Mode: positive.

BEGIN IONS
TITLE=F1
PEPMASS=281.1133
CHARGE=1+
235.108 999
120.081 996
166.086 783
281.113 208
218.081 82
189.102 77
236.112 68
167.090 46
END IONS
[M+H]+ of C13H16N2O5. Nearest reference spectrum Asp-Phe, NC(CC(=O)O)C(=O)NC(Cc1ccccc1)C(=O)O; the fit is partial, so an isomer is as likely. It comes off at 1.2 min.
Peak assignments: 281.113 precursor; 235.108 C12H15N2O3+ loss of CH2O2; 166.086 C9H12NO2+; 120.081 C8H10N+

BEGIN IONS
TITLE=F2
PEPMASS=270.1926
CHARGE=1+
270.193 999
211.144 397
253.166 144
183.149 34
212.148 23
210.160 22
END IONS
Ion C12H24N5O2+, likely [M+H]+ of C12H23N5O2; structure open. It comes off at 0.8 min.
Peak assignments: 270.193 precursor; 253.166 C12H21N4O2+ loss of NH3; 211.144 C11H19N2O2+ loss of CH5N3; 210.160 C11H20N3O+ loss of CH4N2O; 183.149 C10H19N2O+ loss of C2H5N3O
Possible structures for C12H23N5O2 [M+H]+ (probability): cyclo(L-Leu-Arg), CC(C)CC1NC(=O)C(CCCNC(=N)N)NC1=O: 0.43; CCC(C)C1NC(=O)C(CCCNC(=N)N)NC1=O (in silico): 0.04; other: 0.53

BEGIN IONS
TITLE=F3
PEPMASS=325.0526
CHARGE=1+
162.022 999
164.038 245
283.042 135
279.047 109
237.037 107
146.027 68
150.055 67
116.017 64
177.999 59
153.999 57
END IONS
Neutral formula C10H16N2O6S2 ([M+H]+); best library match N,N'-Diacetyl-L-cystine, SMILES S(CC(NC(C)=O)C(=O)O)SCC(NC(C)=O)C(=O)O. It comes off at 0.7 min.
Peak assignments: 283.042 C8H15N2O5S2+ loss of C2H2O; 279.047 C9H15N2O4S2+ loss of CH2O2; 237.037 C7H13N2O3S2+ loss of C3H4O3; 177.999 C5H8NO2S2+; 164.038 C5H10NO3S+ (*SCC(NC(C)=O)C(=O)O); 162.022 C5H8NO3S+ (*SCC(NC(C)=O)C(=O)O); 153.999 C3H8NO2S2+; 146.027 C5H8NO2S+; 116.017 C4H6NOS+

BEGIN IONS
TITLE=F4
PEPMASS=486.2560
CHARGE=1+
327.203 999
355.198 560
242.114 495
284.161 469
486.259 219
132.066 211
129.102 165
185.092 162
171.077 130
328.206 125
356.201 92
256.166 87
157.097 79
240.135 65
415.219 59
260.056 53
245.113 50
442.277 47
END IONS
Ion C21H36N5O8+, likely [M+H]+ of C21H35N5O8; structure open. It comes off at 1.6 min.
Peak assignments: 486.259 precursor; 415.219 C18H31N4O7+ loss of C3H5NO; 355.198 C16H27N4O5+; 284.161 C13H22N3O4+; 256.166 C12H22N3O3+; 245.113 C10H17N2O5+; 242.114 C10H16N3O4+; 240.135 C11H18N3O3+; 185.092 C8H13N2O3+; 171.077 C7H11N2O3+; 157.097 C7H13N2O2+; 132.066 C5H10NO3+; 129.102 C6H13N2O+

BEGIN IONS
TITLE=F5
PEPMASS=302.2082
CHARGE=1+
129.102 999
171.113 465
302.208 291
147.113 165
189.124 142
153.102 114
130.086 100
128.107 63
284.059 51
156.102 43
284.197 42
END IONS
Ion C14H28N3O4+, likely [M+H]+ of C14H27N3O4; structure open. It comes off at 1.0 min.
Peak assignments: 302.208 precursor; 284.197 C14H26N3O3+ loss of H2O; 189.124 C8H17N2O3+; 171.113 C8H15N2O2+; 156.102 C8H14NO2+; 153.102 C8H13N2O+; 147.113 C6H15N2O2+; 130.086 C6H12NO2+; 129.102 C6H13N2O+; 128.107 C7H14NO+

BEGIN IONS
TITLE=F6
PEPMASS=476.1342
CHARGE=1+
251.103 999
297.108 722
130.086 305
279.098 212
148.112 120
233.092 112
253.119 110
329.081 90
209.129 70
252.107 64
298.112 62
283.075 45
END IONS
No confident match or formula. It comes off at 1.0 min.

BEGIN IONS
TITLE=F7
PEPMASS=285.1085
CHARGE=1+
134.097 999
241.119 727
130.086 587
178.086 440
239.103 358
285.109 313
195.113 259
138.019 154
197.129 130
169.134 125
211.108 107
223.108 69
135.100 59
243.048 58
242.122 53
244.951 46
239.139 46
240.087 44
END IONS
Ion C12H17N2O6+, likely [M+H]+ of C12H16N2O6; structure open. It comes off at 0.6 min.
Peak assignments: 285.109 precursor; 241.119 C11H17N2O4+ loss of CO2; 240.087 C11H14NO5+ loss of CH3NO; 239.103 C11H15N2O4+ loss of CH2O2; 223.108 C11H15N2O3+ loss of CH2O3; 211.108 C10H15N2O3+ loss of C2H2O3; 197.129 C10H17N2O2+ loss of C2O4; 195.113 C10H15N2O2+ loss of C2H2O4; 178.086 C10H12NO2+; 169.134 C9H17N2O+; 138.019 C6H4NO3+; 134.097 C9H12N+; 130.086 C6H12NO2+
Possible structures for C12H16N2O6 [M+H]+ (probability): NC(CCCCn1c(C(=O)O)ccc1C(=O)O)C(=O)O (in silico): 0.19; NCCCCC(C(=O)O)N1C(=O)C=C(C(=O)O)CC1=O: 0.03; other: 0.78

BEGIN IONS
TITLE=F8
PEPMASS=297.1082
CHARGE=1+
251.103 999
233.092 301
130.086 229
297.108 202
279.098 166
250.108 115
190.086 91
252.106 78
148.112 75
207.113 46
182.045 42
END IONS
The ion is C13H17N2O6+. It comes off at 0.9 min.
Peak assignments: 297.108 precursor; 279.098 C13H15N2O5+ loss of H2O; 251.103 C12H15N2O4+ loss of CH2O2; 233.092 C12H13N2O3+ loss of CH2O2 + H2O; 207.113 C11H15N2O2+ loss of C2H2O4; 190.086 C11H12NO2+; 182.045 C8H8NO4+; 148.112 C10H14N+; 130.086 C6H12NO2+

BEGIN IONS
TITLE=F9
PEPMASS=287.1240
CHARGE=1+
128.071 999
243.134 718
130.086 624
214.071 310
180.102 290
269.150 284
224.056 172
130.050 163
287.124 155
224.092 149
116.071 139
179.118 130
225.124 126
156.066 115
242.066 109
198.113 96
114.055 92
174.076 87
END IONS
The ion is C12H19N2O6+. It comes off at 0.7 min.
Peak assignments: 287.124 precursor; 243.134 C11H19N2O4+ loss of CO2; 242.066 C10H12NO6+ loss of C2H7N; 225.124 C11H17N2O3+ loss of CH2O3; 224.092 C11H14NO4+ loss of CH5NO2; 224.056 C10H10NO5+ loss of C2H9NO; 214.071 C9H12NO5+ loss of C3H7NO; 198.113 C10H16NO3+ loss of C2H3NO3; 180.102 C10H14NO2+; 179.118 C10H15N2O+; 174.076 C7H12NO4+; 156.066 C7H10NO3+; 130.086 C6H12NO2+; 130.050 C5H8NO3+; 128.071 C6H10NO2+; 116.071 C5H10NO2+; 114.055 C5H8NO2+

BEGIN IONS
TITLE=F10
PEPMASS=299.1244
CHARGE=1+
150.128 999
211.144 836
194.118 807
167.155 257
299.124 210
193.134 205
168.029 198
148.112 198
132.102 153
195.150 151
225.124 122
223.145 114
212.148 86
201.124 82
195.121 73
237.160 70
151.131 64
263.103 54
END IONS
Formula C13H18N2O6 ([M+H]+), rings plus double bonds: 6. No structure assigned. It comes off at 1.4 min.
Peak assignments: 299.124 precursor; 263.103 C13H15N2O4+ loss of 2 H2O; 225.124 C11H17N2O3+ loss of C2H2O3; 211.144 C11H19N2O2+ loss of C2O4; 201.124 C9H17N2O3+ loss of C4H2O3; 194.118 C11H16NO2+; 193.134 C11H17N2O+; 168.029 C7H6NO4+; 167.155 C10H19N2+; 150.128 C10H16N+; 148.112 C10H14N+; 132.102 C6H14NO2+

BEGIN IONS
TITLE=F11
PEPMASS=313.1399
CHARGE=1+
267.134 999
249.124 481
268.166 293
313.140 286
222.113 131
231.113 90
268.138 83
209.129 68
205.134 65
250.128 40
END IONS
Ion C14H21N2O6+, likely [M+H]+ of C14H20N2O6; structure open. It comes off at 1.2 min.
Peak assignments: 313.140 precursor; 267.134 C13H19N2O4+ loss of CH2O2; 249.124 C13H17N2O3+ loss of CH2O2 + H2O; 231.113 C13H15N2O2+ loss of CH6O4; 222.113 C12H16NO3+ loss of C2H5NO3; 209.129 C11H17N2O2+; 205.134 C12H17N2O+

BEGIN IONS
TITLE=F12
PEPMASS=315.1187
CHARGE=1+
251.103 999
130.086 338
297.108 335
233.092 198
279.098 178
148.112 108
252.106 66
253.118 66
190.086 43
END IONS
The ion is C13H19N2O7+. It comes off at 0.9 min.
Peak assignments: 297.108 C13H17N2O6+ loss of H2O; 279.098 C13H15N2O5+ loss of 2 H2O; 253.118 C12H17N2O4+ loss of CH2O3; 251.103 C12H15N2O4+ loss of CH2O2 + H2O; 233.092 C12H13N2O3+ loss of CH6O4; 190.086 C11H12NO2+; 148.112 C10H14N+; 130.086 C6H12NO2+

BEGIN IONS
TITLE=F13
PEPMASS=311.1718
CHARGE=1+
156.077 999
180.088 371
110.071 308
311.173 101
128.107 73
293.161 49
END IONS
Ion C14H23N4O4+, likely [M+H]+ of C14H22N4O4; structure open. Class: Carboxylic acids and derivatives. It comes off at 0.7 min.
Peak assignments: 311.173 precursor; 293.161 C14H21N4O3+ loss of H2O; 156.077 C6H10N3O2+; 128.107 C7H14NO+; 110.071 C5H8N3+

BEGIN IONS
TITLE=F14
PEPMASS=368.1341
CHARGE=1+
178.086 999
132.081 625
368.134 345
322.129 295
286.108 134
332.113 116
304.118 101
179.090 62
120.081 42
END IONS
Ion C17H22NO8+, likely [M+H]+ of C17H21NO8; structure open. It comes off at 1.2 min.
Peak assignments: 368.134 precursor; 332.113 C17H18NO6+ loss of 2 H2O; 322.129 C16H20NO6+ loss of CH2O2; 304.118 C16H18NO5+ loss of CH2O2 + H2O; 286.108 C16H16NO4+ loss of CH6O4; 178.086 C10H12NO2+; 132.081 C9H10N+; 120.081 C8H10N+

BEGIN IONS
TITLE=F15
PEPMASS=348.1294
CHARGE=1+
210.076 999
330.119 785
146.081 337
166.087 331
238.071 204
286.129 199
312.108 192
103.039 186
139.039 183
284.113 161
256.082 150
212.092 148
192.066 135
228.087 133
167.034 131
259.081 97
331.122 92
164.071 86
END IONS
The ion is C14H22NO9+. It comes off at 1.1 min.
Peak assignments: 330.119 C14H20NO8+ loss of H2O; 312.108 C14H18NO7+ loss of 2 H2O; 286.129 C13H20NO6+ loss of CH2O3; 284.113 C13H18NO6+ loss of CH2O2 + H2O; 259.081 C11H15O7+ loss of C3H7NO2; 256.082 C11H14NO6+ loss of C3H8O3; 238.071 C11H12NO5+; 228.087 C10H14NO5+; 212.092 C10H14NO4+; 210.076 C10H12NO4+; 167.034 C8H7O4+; 166.087 C9H12NO2+; 164.071 C9H10NO2+; 146.081 C6H12NO3+; 139.039 C7H7O3+; 103.039 C4H7O3+

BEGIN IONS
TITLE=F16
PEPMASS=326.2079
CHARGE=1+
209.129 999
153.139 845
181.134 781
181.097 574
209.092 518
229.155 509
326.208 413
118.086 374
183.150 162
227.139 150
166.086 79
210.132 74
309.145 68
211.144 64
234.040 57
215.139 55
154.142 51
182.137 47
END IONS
Ion C16H28N3O4+, likely [M+H]+ of C16H27N3O4; structure open. It comes off at 1.6 min.
Peak assignments: 326.208 precursor; 229.155 C11H21N2O3+ loss of C5H7NO; 227.139 C11H19N2O3+ loss of C5H9NO; 215.139 C10H19N2O3+; 211.144 C11H19N2O2+; 209.129 C11H17N2O2+; 209.092 C10H13N2O3+; 183.150 C10H19N2O+; 181.134 C10H17N2O+; 181.097 C9H13N2O2+; 166.086 C9H12NO2+; 153.139 C9H17N2+; 118.086 C5H12NO2+

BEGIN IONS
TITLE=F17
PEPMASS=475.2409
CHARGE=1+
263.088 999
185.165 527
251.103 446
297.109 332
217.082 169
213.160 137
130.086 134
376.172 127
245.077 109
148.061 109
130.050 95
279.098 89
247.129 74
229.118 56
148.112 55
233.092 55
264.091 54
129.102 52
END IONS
Ion C20H35N4O9+, likely [M+H]+ of C20H34N4O9; structure open. It comes off at 0.8 min.
Peak assignments: 376.172 C15H26N3O8+ loss of C5H9NO; 297.109 C13H17N2O6+; 263.088 C9H15N2O7+; 251.103 C12H15N2O4+; 247.129 C10H19N2O5+; 245.077 C9H13N2O6+; 233.092 C12H13N2O3+; 229.118 C10H17N2O4+; 217.082 C8H13N2O5+; 213.160 C11H21N2O2+; 185.165 C10H21N2O+; 148.112 C10H14N+; 148.061 C5H10NO4+; 130.086 C6H12NO2+; 130.050 C5H8NO3+; 129.102 C6H13N2O+

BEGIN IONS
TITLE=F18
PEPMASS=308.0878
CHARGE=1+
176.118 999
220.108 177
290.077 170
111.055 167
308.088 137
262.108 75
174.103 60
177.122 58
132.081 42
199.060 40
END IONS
Ion C13H14N3O6+, likely [M+H]+ of C13H13N3O6; structure open. It comes off at 1.1 min.
Peak assignments: 308.088 precursor; 290.077 C13H12N3O5+ loss of H2O; 220.108 C11H14N3O2+ loss of C2O4; 199.060 C9H11O5+; 176.118 C10H14N3+; 174.103 C10H12N3+; 132.081 C9H10N+; 111.055 C5H7N2O+

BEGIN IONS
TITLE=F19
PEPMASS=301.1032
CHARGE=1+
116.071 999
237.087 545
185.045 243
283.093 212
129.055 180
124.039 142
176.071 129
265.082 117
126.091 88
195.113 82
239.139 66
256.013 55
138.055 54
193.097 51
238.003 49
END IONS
Ion C12H17N2O7+, likely [M+H]+ of C12H16N2O7; structure open. It comes off at 0.6 min.
Peak assignments: 283.093 C12H15N2O6+ loss of H2O; 265.082 C12H13N2O5+ loss of 2 H2O; 237.087 C11H13N2O4+ loss of CH2O2 + H2O; 195.113 C10H15N2O2+; 193.097 C10H13N2O2+; 185.045 C8H9O5+; 176.071 C10H10NO2+; 138.055 C7H8NO2+; 129.055 C6H9O3+; 126.091 C7H12NO+; 124.039 C6H6NO2+; 116.071 C5H10NO2+

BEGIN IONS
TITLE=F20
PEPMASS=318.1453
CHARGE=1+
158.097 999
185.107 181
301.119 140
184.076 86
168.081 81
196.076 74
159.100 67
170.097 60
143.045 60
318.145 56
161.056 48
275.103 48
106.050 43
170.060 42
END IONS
Ion C16H20N3O4+, likely [M+H]+ of C16H19N3O4; structure open. It comes off at 1.4 min.
Peak assignments: 318.145 precursor; 301.119 C16H17N2O4+ loss of NH3; 275.103 C14H15N2O4+ loss of C2H5N; 196.076 C13H10NO+; 185.107 C12H13N2+; 184.076 C12H10NO+; 170.097 C12H12N+; 170.060 C11H8NO+; 168.081 C12H10N+; 161.056 C5H9N2O4+; 158.097 C11H12N+; 143.045 C5H7N2O3+; 106.050 C3H8NO3+
Possible structures for C16H19N3O4 [M+H]+ (probability): CC1NC(C(=O)NC(CO)C(=O)O)Cc2c1[nH]c1ccccc21 (in silico): 0.14; other: 0.86

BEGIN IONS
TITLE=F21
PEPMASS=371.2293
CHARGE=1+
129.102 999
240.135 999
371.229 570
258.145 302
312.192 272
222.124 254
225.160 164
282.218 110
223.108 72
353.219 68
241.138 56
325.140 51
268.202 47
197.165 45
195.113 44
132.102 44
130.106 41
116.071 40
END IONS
The ion is C17H31N4O5+. It comes off at 1.6 min.
Peak assignments: 371.229 precursor; 353.219 C17H29N4O4+ loss of H2O; 312.192 C15H26N3O4+ loss of C2H5NO; 282.218 C15H28N3O2+ loss of C2H3NO3; 268.202 C14H26N3O2+; 258.145 C11H20N3O4+; 240.135 C11H18N3O3+; 225.160 C12H21N2O2+; 223.108 C11H15N2O3+; 222.124 C11H16N3O2+; 197.165 C11H21N2O+; 195.113 C10H15N2O2+; 132.102 C6H14NO2+; 129.102 C6H13N2O+; 116.071 C5H10NO2+

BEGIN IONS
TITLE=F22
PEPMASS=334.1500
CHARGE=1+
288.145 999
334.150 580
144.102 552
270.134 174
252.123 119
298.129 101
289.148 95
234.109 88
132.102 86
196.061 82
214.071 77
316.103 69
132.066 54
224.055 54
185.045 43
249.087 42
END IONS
Ion C14H24NO8+, likely [M+H]+ of C14H23NO8; structure open. It comes off at 0.6 min.
Peak assignments: 334.150 precursor; 298.129 C14H20NO6+ loss of 2 H2O; 288.145 C13H22NO6+ loss of CH2O2; 270.134 C13H20NO5+ loss of CH2O2 + H2O; 252.123 C13H18NO4+ loss of CH6O4; 214.071 C9H12NO5+; 185.045 C8H9O5+; 144.102 C7H14NO2+; 132.102 C6H14NO2+; 132.066 C5H10NO3+

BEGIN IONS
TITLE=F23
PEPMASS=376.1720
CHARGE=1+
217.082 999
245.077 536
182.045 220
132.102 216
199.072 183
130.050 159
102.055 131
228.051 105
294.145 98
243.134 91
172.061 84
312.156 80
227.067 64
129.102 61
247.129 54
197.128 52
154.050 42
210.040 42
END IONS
Ion C15H26N3O8+, likely [M+H]+ of C15H25N3O8; structure open. It comes off at 1.3 min.
Peak assignments: 312.156 C14H22N3O5+ loss of CH2O2 + H2O; 294.145 C14H20N3O4+ loss of CH6O4; 247.129 C10H19N2O5+; 245.077 C9H13N2O6+; 243.134 C11H19N2O4+; 228.051 C9H10NO6+; 227.067 C9H11N2O5+; 217.082 C8H13N2O5+; 199.072 C8H11N2O4+; 197.128 C10H17N2O2+; 182.045 C8H8NO4+; 172.061 C7H10NO4+; 154.050 C7H8NO3+; 132.102 C6H14NO2+; 130.050 C5H8NO3+; 129.102 C6H13N2O+; 102.055 C4H8NO2+

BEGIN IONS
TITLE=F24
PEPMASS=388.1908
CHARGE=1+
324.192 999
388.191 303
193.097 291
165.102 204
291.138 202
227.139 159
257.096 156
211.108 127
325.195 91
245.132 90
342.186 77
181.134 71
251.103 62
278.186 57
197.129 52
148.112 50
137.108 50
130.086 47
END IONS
Ion C17H30N3O5S+, likely [M+H]+ of C17H29N3O5S; structure open. Class: Carboxylic acids and derivatives. It comes off at 1.5 min.
Peak assignments: 388.191 precursor; 342.186 C16H28N3O3S+ loss of CH2O2; 324.192 C16H26N3O4+ loss of CH4OS; 291.138 C12H23N2O4S+ loss of C5H7NO; 278.186 C15H24N3O2+; 257.096 C11H17N2O3S+; 251.103 C12H15N2O4+; 245.132 C11H21N2O2S+; 227.139 C11H19N2O3+; 211.108 C10H15N2O3+; 197.129 C10H17N2O2+; 193.097 C10H13N2O2+; 181.134 C10H17N2O+; 165.102 C9H13N2O+; 148.112 C10H14N+; 137.108 C8H13N2+; 130.086 C6H12NO2+

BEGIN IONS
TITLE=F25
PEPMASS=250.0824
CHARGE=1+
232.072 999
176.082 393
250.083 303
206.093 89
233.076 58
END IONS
Ion C11H12N3O4+, likely [M+H]+ of C11H11N3O4; structure open. It comes off at 1.7 min.
Peak assignments: 250.083 precursor; 232.072 C11H10N3O3+ loss of H2O; 206.093 C10H12N3O2+ loss of CO2; 176.082 C9H10N3O+ loss of C2H2O3

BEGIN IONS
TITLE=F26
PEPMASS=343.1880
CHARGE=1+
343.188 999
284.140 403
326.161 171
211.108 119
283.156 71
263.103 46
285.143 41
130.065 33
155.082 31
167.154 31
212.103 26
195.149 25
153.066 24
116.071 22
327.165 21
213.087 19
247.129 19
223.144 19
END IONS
Ion C17H23N6O2+, likely [M+H]+ of C17H22N6O2; structure open. It comes off at 1.1 min.
Peak assignments: 343.188 precursor; 326.161 C17H20N5O2+ loss of NH3; 284.140 C16H18N3O2+ loss of CH5N3; 283.156 C16H19N4O+ loss of CH4N2O; 263.103 C14H11N6+ loss of C3H12O2; 223.144 C12H19N2O2+; 195.149 C11H19N2O+; 167.154 C10H19N2+; 155.082 C7H11N2O2+; 153.066 C7H9N2O2+; 130.065 C9H8N+; 116.071 C5H10NO2+

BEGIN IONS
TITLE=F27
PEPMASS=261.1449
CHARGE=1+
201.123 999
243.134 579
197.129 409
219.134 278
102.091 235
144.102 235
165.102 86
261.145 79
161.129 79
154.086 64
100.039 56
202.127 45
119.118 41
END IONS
Ion C11H21N2O5+, likely [M+H]+ of C11H20N2O5; structure open. Class: Fatty Acyls. It comes off at 1.5 min.
Peak assignments: 261.145 precursor; 243.134 C11H19N2O4+ loss of H2O; 219.134 C9H19N2O4+ loss of C2H2O; 201.123 C9H17N2O3+ loss of C2H4O2; 197.129 C10H17N2O2+ loss of CH2O2 + H2O; 165.102 C9H13N2O+ loss of C2H8O4; 161.129 C7H17N2O2+; 154.086 C8H12NO2+; 144.102 C7H14NO2+; 119.118 C5H15N2O+; 102.091 C5H12NO+; 100.039 C4H6NO2+
Possible structures for C11H20N2O5 [M+H]+ (probability): CC(=O)N(O)CCCCCNC(=O)CCC(=O)O (in silico): 0.20; other: 0.80

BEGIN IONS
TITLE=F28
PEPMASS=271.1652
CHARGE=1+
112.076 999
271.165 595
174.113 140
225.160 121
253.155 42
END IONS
Ion C13H23N2O4+, likely [M+H]+ of C13H22N2O4; structure open. It comes off at 1.5 min.
Peak assignments: 271.165 precursor; 253.155 C13H21N2O3+ loss of H2O; 225.160 C12H21N2O2+ loss of CH2O2; 174.113 C8H16NO3+ loss of C5H7NO; 112.076 C6H10NO+

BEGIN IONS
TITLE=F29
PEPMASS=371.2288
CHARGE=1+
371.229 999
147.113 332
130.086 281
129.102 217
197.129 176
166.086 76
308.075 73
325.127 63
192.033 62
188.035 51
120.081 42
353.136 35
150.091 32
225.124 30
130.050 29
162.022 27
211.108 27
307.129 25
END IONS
Ion C17H31N4O5+, likely [M+H]+ of C17H30N4O5; structure open. It comes off at 0.6 min.
Peak assignments: 371.229 precursor; 225.124 C11H17N2O3+; 211.108 C10H15N2O3+; 197.129 C10H17N2O2+; 188.035 C10H6NO3+; 166.086 C9H12NO2+; 150.091 C9H12NO+; 147.113 C6H15N2O2+; 130.086 C6H12NO2+; 130.050 C5H8NO3+; 129.102 C6H13N2O+; 120.081 C8H10N+
Possible structures for C17H30N4O5 [M+H]+ (probability): Pyroglutamylisoleucyllysine, CCC(C)C(NC(=O)C1CCC(=O)N1)C(=O)NC(CCCCN)C(=O)O: 0.23; PyroGlu-Leu-Lys, CC(C)CC(NC(=O)C1CCC(=O)N1)C(=O)NC(CCCCN)C(=O)O: 0.18; other: 0.59

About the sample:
Species: Actinobacteria bacterium OV320
MS platform: Q Exactive
Preparation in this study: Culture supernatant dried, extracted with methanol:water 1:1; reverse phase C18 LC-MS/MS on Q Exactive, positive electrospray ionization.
Material: culture supernatant
Method: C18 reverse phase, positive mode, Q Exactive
Extract: methanol-water (1:1)
Medium: R2A
Strain: Actinobacteria bacterium OV320
Title: Populus trees 153 microbial isolates
Accession: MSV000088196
